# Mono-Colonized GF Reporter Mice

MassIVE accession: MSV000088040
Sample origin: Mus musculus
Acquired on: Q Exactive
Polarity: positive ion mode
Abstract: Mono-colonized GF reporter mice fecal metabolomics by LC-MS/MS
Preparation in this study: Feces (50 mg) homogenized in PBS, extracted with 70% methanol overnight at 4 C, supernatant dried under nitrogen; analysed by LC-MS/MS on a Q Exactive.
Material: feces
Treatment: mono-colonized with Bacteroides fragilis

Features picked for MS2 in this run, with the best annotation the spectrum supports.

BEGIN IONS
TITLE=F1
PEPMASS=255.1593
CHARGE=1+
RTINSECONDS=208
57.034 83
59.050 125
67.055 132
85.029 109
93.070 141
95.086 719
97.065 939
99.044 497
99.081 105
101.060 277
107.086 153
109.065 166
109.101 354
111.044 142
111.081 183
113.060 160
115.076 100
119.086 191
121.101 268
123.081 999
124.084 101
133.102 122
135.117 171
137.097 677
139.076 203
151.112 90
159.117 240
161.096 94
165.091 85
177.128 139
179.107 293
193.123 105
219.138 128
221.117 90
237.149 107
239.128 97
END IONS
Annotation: Ion formula C14H23O4+; adduct and structure open.
Assigned peaks: 57.034 C3H5O+; 59.050 C3H7O+; 67.055 C5H7+; 85.029 C4H5O2+; 93.070 C7H9+; 95.086 C7H11+; 97.065 C6H9O+; 99.044 C5H7O2+; 99.081 C6H11O+; 101.060 C5H9O2+; 107.086 C8H11+; 109.065 C7H9O+; 109.101 C8H13+; 111.044 C6H7O2+; 111.081 C7H11O+; 113.060 C6H9O2+; 115.076 C6H11O2+; 119.086 C9H11+; 133.102 C10H13+; 135.117 C10H15+; 139.076 C8H11O2+; 151.112 C10H15O+; 159.117 C12H15+ loss of C2H8O4; 161.096 C11H13O+ loss of C3H10O3; 165.091 C10H13O2+ loss of C4H10O2; 177.128 C12H17O+ loss of C2H6O3; 179.107 C11H15O2+ loss of C3H8O2; 193.123 C12H17O2+ loss of C2H6O2; 219.138 C14H19O2+ loss of 2 H2O; 221.117 C13H17O3+ loss of CH6O; 237.149 C14H21O3+ loss of H2O; 239.128 C13H19O4+ loss of CH4

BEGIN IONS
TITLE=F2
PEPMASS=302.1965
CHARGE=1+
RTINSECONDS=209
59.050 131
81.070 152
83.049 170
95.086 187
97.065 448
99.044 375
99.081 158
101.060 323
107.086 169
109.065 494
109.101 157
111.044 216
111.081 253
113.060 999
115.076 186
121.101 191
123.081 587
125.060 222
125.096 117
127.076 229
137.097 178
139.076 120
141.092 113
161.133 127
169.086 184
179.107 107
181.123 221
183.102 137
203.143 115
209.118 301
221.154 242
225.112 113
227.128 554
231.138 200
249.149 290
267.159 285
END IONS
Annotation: Ion formula C15H28NO5+; adduct and structure open.
Assigned peaks: 59.050 C3H7O+; 81.070 C6H9+; 83.049 C5H7O+; 95.086 C7H11+; 97.065 C6H9O+; 99.044 C5H7O2+; 99.081 C6H11O+; 101.060 C5H9O2+; 107.086 C8H11+; 109.065 C7H9O+; 109.101 C8H13+; 111.044 C6H7O2+; 111.081 C7H11O+; 113.060 C6H9O2+; 115.076 C6H11O2+; 125.060 C7H9O2+; 125.096 C8H13O+; 127.076 C7H11O2+; 139.076 C8H11O2+; 141.092 C8H13O2+; 161.133 C12H17+; 169.086 C9H13O3+; 181.123 C11H17O2+; 183.102 C10H15O3+; 203.143 C14H19O+ loss of CH9NO4; 209.118 C12H17O3+ loss of C3H11NO2; 221.154 C14H21O2+ loss of CH7NO3; 225.112 C12H17O4+ loss of C3H11NO; 227.128 C12H19O4+ loss of C3H9NO; 231.138 C15H19O2+ loss of H9NO3; 249.149 C15H21O3+ loss of 2 H2O + NH3; 267.159 C15H23O4+ loss of H2O + NH3

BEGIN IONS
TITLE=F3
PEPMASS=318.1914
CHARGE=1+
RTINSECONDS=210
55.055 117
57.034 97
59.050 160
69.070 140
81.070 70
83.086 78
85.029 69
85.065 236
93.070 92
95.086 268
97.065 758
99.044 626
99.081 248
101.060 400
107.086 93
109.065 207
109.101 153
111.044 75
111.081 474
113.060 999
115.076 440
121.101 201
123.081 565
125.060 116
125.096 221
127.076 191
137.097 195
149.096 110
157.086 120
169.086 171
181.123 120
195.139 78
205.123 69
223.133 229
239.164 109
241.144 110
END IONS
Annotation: Ion formula C15H28NO6+; adduct and structure open.
Assigned peaks: 55.055 C4H7+; 57.034 C3H5O+; 59.050 C3H7O+; 69.070 C5H9+; 81.070 C6H9+; 83.086 C6H11+; 85.029 C4H5O2+; 85.065 C5H9O+; 93.070 C7H9+; 95.086 C7H11+; 97.065 C6H9O+; 99.044 C5H7O2+; 99.081 C6H11O+; 101.060 C5H9O2+; 107.086 C8H11+; 109.065 C7H9O+; 109.101 C8H13+; 111.044 C6H7O2+; 111.081 C7H11O+; 113.060 C6H9O2+; 115.076 C6H11O2+; 125.060 C7H9O2+; 125.096 C8H13O+; 127.076 C7H11O2+; 149.096 C10H13O+; 157.086 C8H13O3+; 169.086 C9H13O3+; 181.123 C11H17O2+; 195.139 C12H19O2+; 205.123 C13H17O2+; 223.133 C13H19O3+ loss of C2H9NO3; 239.164 C14H23O3+ loss of CH5NO3; 241.144 C13H21O4+ loss of C2H7NO2

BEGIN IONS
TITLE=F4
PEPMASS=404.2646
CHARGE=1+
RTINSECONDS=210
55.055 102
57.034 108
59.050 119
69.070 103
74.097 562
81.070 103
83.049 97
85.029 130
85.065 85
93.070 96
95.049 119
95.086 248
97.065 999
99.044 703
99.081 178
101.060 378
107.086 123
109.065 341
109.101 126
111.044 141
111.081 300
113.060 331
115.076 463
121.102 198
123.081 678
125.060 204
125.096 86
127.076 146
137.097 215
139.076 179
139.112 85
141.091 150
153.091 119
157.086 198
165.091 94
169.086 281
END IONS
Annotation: Ion formula C20H38NO7+; adduct and structure open.
Assigned peaks: 55.055 C4H7+; 57.034 C3H5O+; 59.050 C3H7O+; 69.070 C5H9+; 81.070 C6H9+; 83.049 C5H7O+; 85.029 C4H5O2+; 85.065 C5H9O+; 93.070 C7H9+; 95.049 C6H7O+; 95.086 C7H11+; 97.065 C6H9O+; 99.044 C5H7O2+; 99.081 C6H11O+; 101.060 C5H9O2+; 107.086 C8H11+; 109.065 C7H9O+; 109.101 C8H13+; 111.044 C6H7O2+; 111.081 C7H11O+; 113.060 C6H9O2+; 115.076 C6H11O2+; 125.060 C7H9O2+; 125.096 C8H13O+; 127.076 C7H11O2+; 139.076 C8H11O2+; 139.112 C9H15O+; 141.091 C8H13O2+; 153.091 C9H13O2+; 157.086 C8H13O3+; 165.091 C10H13O2+; 169.086 C9H13O3+

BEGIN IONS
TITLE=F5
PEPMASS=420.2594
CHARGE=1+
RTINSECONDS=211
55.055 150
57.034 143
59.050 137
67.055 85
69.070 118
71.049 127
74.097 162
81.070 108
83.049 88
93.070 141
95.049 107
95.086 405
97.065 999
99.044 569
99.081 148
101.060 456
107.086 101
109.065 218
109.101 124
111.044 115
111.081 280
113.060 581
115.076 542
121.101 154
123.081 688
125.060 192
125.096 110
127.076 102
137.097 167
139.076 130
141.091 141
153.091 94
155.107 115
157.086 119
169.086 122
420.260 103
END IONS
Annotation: C20H38NO8+; most likely C20H34O8 as [M+NH4]+. No structure assigned.
Assigned peaks: 55.055 C4H7+; 57.034 C3H5O+; 59.050 C3H7O+; 67.055 C5H7+; 69.070 C5H9+; 71.049 C4H7O+; 81.070 C6H9+; 83.049 C5H7O+; 93.070 C7H9+; 95.049 C6H7O+; 95.086 C7H11+; 97.065 C6H9O+; 99.044 C5H7O2+; 99.081 C6H11O+; 101.060 C5H9O2+; 107.086 C8H11+; 109.065 C7H9O+; 109.101 C8H13+; 111.044 C6H7O2+; 111.081 C7H11O+; 113.060 C6H9O2+; 115.076 C6H11O2+; 125.060 C7H9O2+; 125.096 C8H13O+; 127.076 C7H11O2+; 139.076 C8H11O2+; 141.091 C8H13O2+; 153.091 C9H13O2+; 155.107 C9H15O2+; 157.086 C8H13O3+; 169.086 C9H13O3+; 420.260 C20H38NO8+ precursor

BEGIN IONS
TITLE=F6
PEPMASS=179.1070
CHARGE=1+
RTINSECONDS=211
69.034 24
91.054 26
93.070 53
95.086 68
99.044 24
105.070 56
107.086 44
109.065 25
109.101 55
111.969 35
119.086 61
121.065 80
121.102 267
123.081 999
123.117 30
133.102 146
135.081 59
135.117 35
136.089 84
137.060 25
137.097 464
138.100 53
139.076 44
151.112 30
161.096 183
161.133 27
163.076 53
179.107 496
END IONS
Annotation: Ion formula C11H15O2+; adduct and structure open.
Assigned peaks: 93.070 C7H9+ loss of C4H6O2; 95.086 C7H11+ loss of C4H4O2; 105.070 C8H9+ loss of C3H6O2; 107.086 C8H11+ loss of C3H4O2; 109.101 C8H13+ loss of C3H2O2; 119.086 C9H11+ loss of C2H4O2; 121.065 C8H9O+ loss of C3H6O; 133.102 C10H13+ loss of CH2O2; 135.081 C9H11O+ loss of C2H4O; 139.076 C8H11O2+ loss of C3H4; 161.096 C11H13O+ loss of H2O; 163.076 C10H11O2+ loss of CH4; 179.107 C11H15O2+ precursor

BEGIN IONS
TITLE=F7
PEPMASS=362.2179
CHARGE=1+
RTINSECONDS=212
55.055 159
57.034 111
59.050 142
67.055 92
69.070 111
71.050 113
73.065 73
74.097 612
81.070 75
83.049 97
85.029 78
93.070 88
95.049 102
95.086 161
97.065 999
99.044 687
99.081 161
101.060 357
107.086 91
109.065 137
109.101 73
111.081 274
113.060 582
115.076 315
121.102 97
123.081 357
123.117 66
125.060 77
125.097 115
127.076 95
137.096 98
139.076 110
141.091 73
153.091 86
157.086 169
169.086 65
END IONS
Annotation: Ion formula probably C17H32NO7+.
Assigned peaks: 55.055 C4H7+; 57.034 C3H5O+; 59.050 C3H7O+; 67.055 C5H7+; 69.070 C5H9+; 71.050 C4H7O+; 73.065 C4H9O+; 81.070 C6H9+; 83.049 C5H7O+; 85.029 C4H5O2+; 93.070 C7H9+; 95.049 C6H7O+; 95.086 C7H11+; 97.065 C6H9O+; 99.044 C5H7O2+; 99.081 C6H11O+; 101.060 C5H9O2+; 107.086 C8H11+; 109.065 C7H9O+; 109.101 C8H13+; 111.081 C7H11O+; 113.060 C6H9O2+; 115.076 C6H11O2+; 123.117 C9H15+; 125.060 C7H9O2+; 125.097 C8H13O+; 127.076 C7H11O2+; 139.076 C8H11O2+; 141.091 C8H13O2+; 153.091 C9H13O2+; 157.086 C8H13O3+; 169.086 C9H13O3+

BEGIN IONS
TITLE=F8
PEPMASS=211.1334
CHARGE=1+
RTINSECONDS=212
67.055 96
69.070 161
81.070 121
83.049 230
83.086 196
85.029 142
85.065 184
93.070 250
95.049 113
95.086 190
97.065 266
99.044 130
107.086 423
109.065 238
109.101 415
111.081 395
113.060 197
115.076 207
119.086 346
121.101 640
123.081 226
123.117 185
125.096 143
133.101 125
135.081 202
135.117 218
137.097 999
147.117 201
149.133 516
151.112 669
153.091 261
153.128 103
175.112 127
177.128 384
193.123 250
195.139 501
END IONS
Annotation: Ion formula C12H19O3+; adduct and structure open.
Assigned peaks: 67.055 C5H7+; 69.070 C5H9+; 81.070 C6H9+; 83.049 C5H7O+; 83.086 C6H11+; 85.029 C4H5O2+; 85.065 C5H9O+; 93.070 C7H9+; 95.049 C6H7O+; 95.086 C7H11+; 97.065 C6H9O+; 99.044 C5H7O2+; 107.086 C8H11+; 109.065 C7H9O+; 109.101 C8H13+; 111.081 C7H11O+; 113.060 C6H9O2+ loss of C6H10O; 115.076 C6H11O2+ loss of C6H8O; 119.086 C9H11+ loss of C3H8O3; 123.117 C9H15+ loss of C3H4O3; 125.096 C8H13O+ loss of C4H6O2; 133.101 C10H13+ loss of C2H6O3; 135.081 C9H11O+ loss of C3H8O2; 135.117 C10H15+ loss of C2H4O3; 147.117 C11H15+ loss of CH2O2 + H2O; 149.133 C11H17+ loss of CH2O3; 151.112 C10H15O+ loss of C2H4O2; 153.091 C9H13O2+ loss of C3H6O; 153.128 C10H17O+ loss of C2H2O2; 175.112 C12H15O+ loss of 2 H2O; 193.123 C12H17O2+ loss of H2O

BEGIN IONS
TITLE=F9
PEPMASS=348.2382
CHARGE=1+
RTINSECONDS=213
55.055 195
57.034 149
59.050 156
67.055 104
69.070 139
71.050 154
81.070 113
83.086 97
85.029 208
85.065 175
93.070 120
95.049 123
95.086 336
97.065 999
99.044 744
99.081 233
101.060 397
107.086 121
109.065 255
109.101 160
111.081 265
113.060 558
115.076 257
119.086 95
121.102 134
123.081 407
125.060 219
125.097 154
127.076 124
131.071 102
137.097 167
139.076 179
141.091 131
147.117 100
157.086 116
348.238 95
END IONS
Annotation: Ion formula probably C17H34NO6+. Another ion of the same compound would help confirm this.
Assigned peaks: 55.055 C4H7+; 57.034 C3H5O+; 59.050 C3H7O+; 67.055 C5H7+; 69.070 C5H9+; 71.050 C4H7O+; 81.070 C6H9+; 83.086 C6H11+; 85.029 C4H5O2+; 85.065 C5H9O+; 93.070 C7H9+; 95.049 C6H7O+; 95.086 C7H11+; 97.065 C6H9O+; 99.044 C5H7O2+; 99.081 C6H11O+; 101.060 C5H9O2+; 107.086 C8H11+; 109.065 C7H9O+; 109.101 C8H13+; 111.081 C7H11O+; 113.060 C6H9O2+; 115.076 C6H11O2+; 119.086 C9H11+; 125.060 C7H9O2+; 125.097 C8H13O+; 127.076 C7H11O2+; 131.071 C6H11O3+; 139.076 C8H11O2+; 141.091 C8H13O2+; 147.117 C11H15+; 157.086 C8H13O3+; 348.238 C17H34NO6+ precursor

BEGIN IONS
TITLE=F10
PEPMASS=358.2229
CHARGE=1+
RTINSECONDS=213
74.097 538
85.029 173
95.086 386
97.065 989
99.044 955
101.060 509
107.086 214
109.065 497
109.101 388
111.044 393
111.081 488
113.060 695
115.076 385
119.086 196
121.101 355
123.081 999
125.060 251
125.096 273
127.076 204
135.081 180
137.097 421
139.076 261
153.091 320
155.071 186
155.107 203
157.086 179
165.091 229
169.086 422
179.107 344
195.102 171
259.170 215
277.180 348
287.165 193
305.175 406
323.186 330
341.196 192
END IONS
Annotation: Ion formula probably C18H32NO6+.
Assigned peaks: 85.029 C4H5O2+; 95.086 C7H11+; 97.065 C6H9O+; 99.044 C5H7O2+; 101.060 C5H9O2+; 107.086 C8H11+; 109.065 C7H9O+; 109.101 C8H13+; 111.044 C6H7O2+; 111.081 C7H11O+; 113.060 C6H9O2+; 115.076 C6H11O2+; 119.086 C9H11+; 125.060 C7H9O2+; 125.096 C8H13O+; 127.076 C7H11O2+; 135.081 C9H11O+; 139.076 C8H11O2+; 153.091 C9H13O2+; 155.071 C8H11O3+; 155.107 C9H15O2+; 157.086 C8H13O3+; 165.091 C10H13O2+; 169.086 C9H13O3+; 179.107 C11H15O2+; 195.102 C11H15O3+; 259.170 C17H23O2+ loss of CH9NO4; 277.180 C17H25O3+ loss of CH7NO3; 287.165 C18H23O3+ loss of H9NO3; 305.175 C18H25O4+ loss of 2 H2O + NH3; 323.186 C18H27O5+ loss of H2O + NH3; 341.196 C18H29O6+ loss of NH3

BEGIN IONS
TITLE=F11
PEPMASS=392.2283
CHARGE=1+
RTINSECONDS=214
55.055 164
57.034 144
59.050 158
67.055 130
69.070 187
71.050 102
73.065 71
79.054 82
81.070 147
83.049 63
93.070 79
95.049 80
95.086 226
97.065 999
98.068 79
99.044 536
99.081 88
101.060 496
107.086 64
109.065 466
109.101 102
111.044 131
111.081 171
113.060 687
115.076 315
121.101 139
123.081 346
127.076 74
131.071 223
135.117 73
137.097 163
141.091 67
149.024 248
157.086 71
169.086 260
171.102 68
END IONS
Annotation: C18H34NO8+; most likely C18H30O8 as [M+NH4]+. No structure assigned.
Assigned peaks: 55.055 C4H7+; 57.034 C3H5O+; 59.050 C3H7O+; 67.055 C5H7+; 69.070 C5H9+; 71.050 C4H7O+; 73.065 C4H9O+; 79.054 C6H7+; 81.070 C6H9+; 83.049 C5H7O+; 93.070 C7H9+; 95.049 C6H7O+; 95.086 C7H11+; 97.065 C6H9O+; 99.044 C5H7O2+; 99.081 C6H11O+; 101.060 C5H9O2+; 107.086 C8H11+; 109.065 C7H9O+; 109.101 C8H13+; 111.044 C6H7O2+; 111.081 C7H11O+; 113.060 C6H9O2+; 115.076 C6H11O2+; 127.076 C7H11O2+; 131.071 C6H11O3+; 135.117 C10H15+; 141.091 C8H13O2+; 149.024 C8H5O3+; 157.086 C8H13O3+; 169.086 C9H13O3+; 171.102 C9H15O3+
Possible structures for C18H30O8 [M+NH4]+ (probability): 0.07 CC(OCC1CO1)C(OCC1CO1)C(OCC1CO1)C(C)OCC1CO1; 0.04 C(OCC(COCC1CO1)C(COCC1CO1)COCC1CO1)C1CO1; 0.89 something else

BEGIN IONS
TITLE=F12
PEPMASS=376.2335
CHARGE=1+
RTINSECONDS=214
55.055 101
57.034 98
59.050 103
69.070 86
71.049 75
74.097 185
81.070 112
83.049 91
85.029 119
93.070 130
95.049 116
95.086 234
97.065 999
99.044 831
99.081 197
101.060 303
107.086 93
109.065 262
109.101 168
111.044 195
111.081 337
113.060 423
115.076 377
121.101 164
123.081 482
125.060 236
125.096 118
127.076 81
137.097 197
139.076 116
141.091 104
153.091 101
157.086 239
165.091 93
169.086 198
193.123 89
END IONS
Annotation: Ion formula C18H34NO7+; adduct and structure open.
Assigned peaks: 55.055 C4H7+; 57.034 C3H5O+; 59.050 C3H7O+; 69.070 C5H9+; 71.049 C4H7O+; 81.070 C6H9+; 83.049 C5H7O+; 85.029 C4H5O2+; 93.070 C7H9+; 95.049 C6H7O+; 95.086 C7H11+; 97.065 C6H9O+; 99.044 C5H7O2+; 99.081 C6H11O+; 101.060 C5H9O2+; 107.086 C8H11+; 109.065 C7H9O+; 109.101 C8H13+; 111.044 C6H7O2+; 111.081 C7H11O+; 113.060 C6H9O2+; 115.076 C6H11O2+; 125.060 C7H9O2+; 125.096 C8H13O+; 127.076 C7H11O2+; 139.076 C8H11O2+; 141.091 C8H13O2+; 153.091 C9H13O2+; 157.086 C8H13O3+; 165.091 C10H13O2+; 169.086 C9H13O3+; 193.123 C12H17O2+

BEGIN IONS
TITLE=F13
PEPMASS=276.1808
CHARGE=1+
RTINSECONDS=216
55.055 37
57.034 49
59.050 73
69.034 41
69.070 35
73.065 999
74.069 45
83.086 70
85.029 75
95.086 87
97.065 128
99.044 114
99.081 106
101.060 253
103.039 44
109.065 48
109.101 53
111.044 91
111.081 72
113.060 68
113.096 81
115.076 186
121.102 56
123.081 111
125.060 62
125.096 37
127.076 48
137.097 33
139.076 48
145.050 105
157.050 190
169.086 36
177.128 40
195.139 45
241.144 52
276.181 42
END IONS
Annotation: C13H26NO5+; most likely C13H22O5 as [M+NH4]+. No structure assigned.
Assigned peaks: 57.034 C3H5O+; 59.050 C3H7O+; 69.034 C4H5O+; 73.065 C4H9O+; 83.086 C6H11+; 85.029 C4H5O2+; 95.086 C7H11+; 97.065 C6H9O+; 99.044 C5H7O2+; 99.081 C6H11O+; 101.060 C5H9O2+; 103.039 C4H7O3+; 109.065 C7H9O+; 109.101 C8H13+; 111.044 C6H7O2+; 111.081 C7H11O+; 113.060 C6H9O2+; 113.096 C7H13O+; 115.076 C6H11O2+; 125.060 C7H9O2+; 127.076 C7H11O2+; 139.076 C8H11O2+; 145.050 C6H9O4+; 195.139 C12H19O2+ loss of CH7NO3; 241.144 C13H21O4+ loss of H2O + NH3; 276.181 C13H26NO5+ precursor

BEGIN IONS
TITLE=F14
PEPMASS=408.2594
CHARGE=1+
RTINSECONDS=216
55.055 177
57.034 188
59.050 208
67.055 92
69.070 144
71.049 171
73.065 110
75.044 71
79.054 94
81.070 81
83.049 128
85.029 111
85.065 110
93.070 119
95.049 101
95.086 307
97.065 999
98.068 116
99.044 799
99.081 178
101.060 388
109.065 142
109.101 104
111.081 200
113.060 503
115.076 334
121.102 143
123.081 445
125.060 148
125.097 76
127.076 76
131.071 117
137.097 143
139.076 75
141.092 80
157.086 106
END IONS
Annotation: C19H38NO8+; most likely C19H34O8 as [M+NH4]+. No structure assigned.
Assigned peaks: 55.055 C4H7+; 57.034 C3H5O+; 59.050 C3H7O+; 67.055 C5H7+; 69.070 C5H9+; 71.049 C4H7O+; 73.065 C4H9O+; 75.044 C3H7O2+; 79.054 C6H7+; 81.070 C6H9+; 83.049 C5H7O+; 85.029 C4H5O2+; 85.065 C5H9O+; 93.070 C7H9+; 95.049 C6H7O+; 95.086 C7H11+; 97.065 C6H9O+; 99.044 C5H7O2+; 99.081 C6H11O+; 101.060 C5H9O2+; 109.065 C7H9O+; 109.101 C8H13+; 111.081 C7H11O+; 113.060 C6H9O2+; 115.076 C6H11O2+; 125.060 C7H9O2+; 125.097 C8H13O+; 127.076 C7H11O2+; 131.071 C6H11O3+; 139.076 C8H11O2+; 141.092 C8H13O2+; 157.086 C8H13O3+

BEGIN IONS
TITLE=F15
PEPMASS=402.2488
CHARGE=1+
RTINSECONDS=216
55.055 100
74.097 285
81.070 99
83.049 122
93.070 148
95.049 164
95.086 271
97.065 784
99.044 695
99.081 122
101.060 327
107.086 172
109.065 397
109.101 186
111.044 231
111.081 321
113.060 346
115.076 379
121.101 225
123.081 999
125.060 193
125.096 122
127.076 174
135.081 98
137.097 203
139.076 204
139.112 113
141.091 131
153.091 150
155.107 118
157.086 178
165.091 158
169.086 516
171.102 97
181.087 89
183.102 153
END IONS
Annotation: Ion formula probably C20H36NO7+.
Assigned peaks: 55.055 C4H7+; 81.070 C6H9+; 83.049 C5H7O+; 93.070 C7H9+; 95.049 C6H7O+; 95.086 C7H11+; 97.065 C6H9O+; 99.044 C5H7O2+; 99.081 C6H11O+; 101.060 C5H9O2+; 107.086 C8H11+; 109.065 C7H9O+; 109.101 C8H13+; 111.044 C6H7O2+; 111.081 C7H11O+; 113.060 C6H9O2+; 115.076 C6H11O2+; 125.060 C7H9O2+; 125.096 C8H13O+; 127.076 C7H11O2+; 135.081 C9H11O+; 139.076 C8H11O2+; 139.112 C9H15O+; 141.091 C8H13O2+; 153.091 C9H13O2+; 155.107 C9H15O2+; 157.086 C8H13O3+; 165.091 C10H13O2+; 169.086 C9H13O3+; 171.102 C9H15O3+; 181.087 C10H13O3+; 183.102 C10H15O3+

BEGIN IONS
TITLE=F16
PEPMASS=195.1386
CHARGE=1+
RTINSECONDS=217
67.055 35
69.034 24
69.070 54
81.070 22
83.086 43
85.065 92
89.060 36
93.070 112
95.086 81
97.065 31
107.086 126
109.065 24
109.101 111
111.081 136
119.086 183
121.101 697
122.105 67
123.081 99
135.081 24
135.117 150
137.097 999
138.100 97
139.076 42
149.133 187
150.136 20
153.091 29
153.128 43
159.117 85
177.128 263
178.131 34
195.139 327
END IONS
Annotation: Ion formula C12H19O2+; adduct and structure open.
Assigned peaks: 69.070 C5H9+; 83.086 C6H11+; 85.065 C5H9O+; 93.070 C7H9+; 95.086 C7H11+; 107.086 C8H11+ loss of C4H8O2; 109.101 C8H13+ loss of C4H6O2; 111.081 C7H11O+ loss of C5H8O; 119.086 C9H11+ loss of C3H8O2; 135.117 C10H15+ loss of C2H4O2; 139.076 C8H11O2+ loss of C4H8; 149.133 C11H17+ loss of CH2O2; 153.128 C10H17O+ loss of C2H2O; 159.117 C12H15+ loss of 2 H2O; 177.128 C12H17O+ loss of H2O; 195.139 C12H19O2+ precursor

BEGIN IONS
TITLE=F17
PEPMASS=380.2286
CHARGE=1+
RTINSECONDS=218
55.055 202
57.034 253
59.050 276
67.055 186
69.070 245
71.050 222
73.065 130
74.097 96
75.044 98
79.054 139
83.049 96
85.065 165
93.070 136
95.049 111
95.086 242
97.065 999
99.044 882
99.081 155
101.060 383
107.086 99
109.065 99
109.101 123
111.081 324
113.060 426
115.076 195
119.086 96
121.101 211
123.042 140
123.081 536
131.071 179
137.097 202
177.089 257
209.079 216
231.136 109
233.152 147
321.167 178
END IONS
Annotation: C17H34NO8+; most likely C17H30O8 as [M+NH4]+. No structure assigned.
Assigned peaks: 55.055 C4H7+; 57.034 C3H5O+; 59.050 C3H7O+; 67.055 C5H7+; 69.070 C5H9+; 71.050 C4H7O+; 73.065 C4H9O+; 75.044 C3H7O2+; 79.054 C6H7+; 83.049 C5H7O+; 85.065 C5H9O+; 93.070 C7H9+; 95.049 C6H7O+; 95.086 C7H11+; 97.065 C6H9O+; 99.044 C5H7O2+; 99.081 C6H11O+; 101.060 C5H9O2+; 107.086 C8H11+; 109.065 C7H9O+; 109.101 C8H13+; 111.081 C7H11O+; 113.060 C6H9O2+; 115.076 C6H11O2+; 119.086 C9H11+; 131.071 C6H11O3+

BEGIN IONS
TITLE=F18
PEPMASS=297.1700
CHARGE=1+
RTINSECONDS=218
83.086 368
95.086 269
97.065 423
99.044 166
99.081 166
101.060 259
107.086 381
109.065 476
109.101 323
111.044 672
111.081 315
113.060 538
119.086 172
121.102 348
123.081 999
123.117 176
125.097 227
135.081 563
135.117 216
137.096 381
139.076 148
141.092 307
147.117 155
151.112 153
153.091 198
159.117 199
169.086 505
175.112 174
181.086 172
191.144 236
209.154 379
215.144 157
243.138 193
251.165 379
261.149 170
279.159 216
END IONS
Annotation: Ion formula C16H25O5+; adduct and structure open.
Assigned peaks: 83.086 C6H11+; 95.086 C7H11+; 97.065 C6H9O+; 99.044 C5H7O2+; 99.081 C6H11O+; 101.060 C5H9O2+; 107.086 C8H11+; 109.065 C7H9O+; 109.101 C8H13+; 111.044 C6H7O2+; 111.081 C7H11O+; 113.060 C6H9O2+; 119.086 C9H11+; 123.117 C9H15+; 125.097 C8H13O+; 135.081 C9H11O+; 135.117 C10H15+; 139.076 C8H11O2+; 141.092 C8H13O2+; 147.117 C11H15+; 151.112 C10H15O+; 153.091 C9H13O2+; 159.117 C12H15+; 169.086 C9H13O3+; 175.112 C12H15O+; 181.086 C10H13O3+; 191.144 C13H19O+; 209.154 C13H21O2+ loss of C3H4O3; 215.144 C15H19O+ loss of CH6O4; 243.138 C16H19O2+ loss of 3 H2O; 251.165 C15H23O3+ loss of CH2O2; 261.149 C16H21O3+ loss of 2 H2O; 279.159 C16H23O4+ loss of H2O
